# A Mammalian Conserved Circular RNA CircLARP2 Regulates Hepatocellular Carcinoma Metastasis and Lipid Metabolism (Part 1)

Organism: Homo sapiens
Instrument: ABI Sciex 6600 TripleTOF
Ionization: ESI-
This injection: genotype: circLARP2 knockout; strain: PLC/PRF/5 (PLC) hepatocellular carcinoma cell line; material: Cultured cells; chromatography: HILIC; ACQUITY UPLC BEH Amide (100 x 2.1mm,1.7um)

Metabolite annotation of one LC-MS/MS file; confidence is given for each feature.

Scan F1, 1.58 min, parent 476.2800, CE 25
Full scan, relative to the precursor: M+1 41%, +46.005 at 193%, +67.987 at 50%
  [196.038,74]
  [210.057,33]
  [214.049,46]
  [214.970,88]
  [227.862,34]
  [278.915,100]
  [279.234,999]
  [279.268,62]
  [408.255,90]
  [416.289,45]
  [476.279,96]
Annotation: [M-H]- of LPE 18:2, C23H44NO7P (rule-based lipid annotation).
Peaks:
m/z 476.279 precursor
m/z 279.234 C18H31O2- (C5H12NO5P lost)
m/z 214.049 C5H13NO6P-
m/z 196.038 C5H11NO5P-

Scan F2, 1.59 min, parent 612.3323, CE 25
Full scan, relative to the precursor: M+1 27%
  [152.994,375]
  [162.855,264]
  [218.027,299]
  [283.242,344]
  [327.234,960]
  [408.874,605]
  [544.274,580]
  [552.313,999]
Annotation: Lipid: LPC 22:6 (C30H50NO7P, [M+HCOO]-).
Peaks:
m/z 327.234 C22H31O2-

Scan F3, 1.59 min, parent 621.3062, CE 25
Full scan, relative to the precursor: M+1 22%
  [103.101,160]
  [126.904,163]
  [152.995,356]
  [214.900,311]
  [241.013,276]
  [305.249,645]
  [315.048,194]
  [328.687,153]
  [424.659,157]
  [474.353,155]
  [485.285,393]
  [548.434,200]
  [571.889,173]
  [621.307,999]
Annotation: lysophosphatidylinositol; LPI 20:3; C29H51O12P; [M-H]-.
Peaks:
m/z 621.307 precursor
m/z 305.249 C20H33O2-
m/z 241.013 C6H10O8P-
m/z 152.995 C3H6O5P-

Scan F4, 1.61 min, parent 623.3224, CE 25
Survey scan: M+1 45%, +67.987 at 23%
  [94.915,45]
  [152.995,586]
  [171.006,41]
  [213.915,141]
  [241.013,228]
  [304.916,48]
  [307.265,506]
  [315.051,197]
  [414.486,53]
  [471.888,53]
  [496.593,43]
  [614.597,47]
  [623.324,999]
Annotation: [M-H]- of LPI 20:2, C29H53O12P (rule-based lipid annotation).
Peaks:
m/z 623.324 precursor
m/z 315.051 C16H11O7-
m/z 307.265 C20H35O2-
m/z 241.013 C6H10O8P-
m/z 152.995 C3H6O5P-

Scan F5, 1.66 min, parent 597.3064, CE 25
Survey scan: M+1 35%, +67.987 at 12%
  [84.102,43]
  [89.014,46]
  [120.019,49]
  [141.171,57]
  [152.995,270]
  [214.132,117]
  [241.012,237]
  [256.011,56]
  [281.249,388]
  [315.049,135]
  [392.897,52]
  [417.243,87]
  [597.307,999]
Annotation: Fragments are those of a lysophosphatidylinositol. Mass fits LPI 18:1, C27H51O12P, as [M-H]-.
Peaks:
m/z 597.307 precursor
m/z 417.243 C21H38O6P- (C6H12O6 lost)
m/z 315.049 C9H16O10P-
m/z 281.249 C18H33O2-
m/z 241.012 C6H10O8P-
m/z 152.995 C3H6O5P-

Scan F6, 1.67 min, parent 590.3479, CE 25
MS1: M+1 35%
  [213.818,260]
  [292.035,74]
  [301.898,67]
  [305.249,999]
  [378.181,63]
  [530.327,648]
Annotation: LPC 20:3, C28H52NO7P, [M+HCOO]-; lysophosphatidylcholine by its class-specific fragments.
Peaks:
m/z 530.327 C27H49NO7P- (C2H4O2 lost)
m/z 305.249 C20H33O2-

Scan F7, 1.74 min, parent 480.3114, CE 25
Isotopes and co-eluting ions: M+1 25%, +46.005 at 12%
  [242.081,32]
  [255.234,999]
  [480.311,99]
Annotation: The ion is C23H47NO7P-. Likely class: Glycerophospholipids.
Peaks:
m/z 480.311 precursor
m/z 255.234 C16H31O2-

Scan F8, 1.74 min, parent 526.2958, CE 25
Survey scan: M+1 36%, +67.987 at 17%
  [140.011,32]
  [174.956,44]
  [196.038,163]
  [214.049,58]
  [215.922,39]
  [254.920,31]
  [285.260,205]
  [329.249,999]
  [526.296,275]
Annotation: lysophosphatidylethanolamine; LPE 22:5; C27H46NO7P; [M-H]-.
Peaks:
m/z 526.296 precursor
m/z 329.249 C22H33O2- (C5H12NO5P lost)
m/z 285.260 C21H33-
m/z 214.049 C5H13NO6P-
m/z 196.038 C5H11NO5P-

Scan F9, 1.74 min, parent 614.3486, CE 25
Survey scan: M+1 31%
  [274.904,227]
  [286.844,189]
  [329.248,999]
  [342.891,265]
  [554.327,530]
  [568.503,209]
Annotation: Lipid: LPC 22:5 (C30H52NO7P, [M+HCOO]-).
Peaks:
m/z 554.327 C29H49NO7P- (C2H4O2 lost)

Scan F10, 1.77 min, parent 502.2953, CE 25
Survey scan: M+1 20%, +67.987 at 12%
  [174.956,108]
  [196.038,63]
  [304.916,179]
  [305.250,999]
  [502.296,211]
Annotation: LPE 20:3, C25H46NO7P, [M-H]-; lysophosphatidylethanolamine by its class-specific fragments. The chain is known only by its carbons and double bonds.
Peaks:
m/z 502.296 precursor
m/z 305.250 C20H33O2- (C5H12NO5P lost)
m/z 196.038 C5H11NO5P-

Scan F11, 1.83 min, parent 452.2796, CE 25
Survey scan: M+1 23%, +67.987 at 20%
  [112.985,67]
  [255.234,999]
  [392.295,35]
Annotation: Lipid: LPE 16:0 (C21H44NO7P, [M-H]-).
Peaks:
m/z 255.234 C16H31O2- (C5H12NO5P lost)

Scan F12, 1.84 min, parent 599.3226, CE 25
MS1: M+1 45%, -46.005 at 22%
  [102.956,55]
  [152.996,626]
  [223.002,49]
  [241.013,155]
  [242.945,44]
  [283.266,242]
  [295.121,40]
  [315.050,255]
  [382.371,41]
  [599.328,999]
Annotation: lysophosphatidylinositol; LPI 18:0; C27H53O12P; [M-H]-.
Peaks:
m/z 599.328 precursor
m/z 315.050 C9H16O10P-
m/z 283.266 C18H35O2-
m/z 241.013 C6H10O8P-
m/z 223.002 C6H8O7P-
m/z 152.996 C3H6O5P-
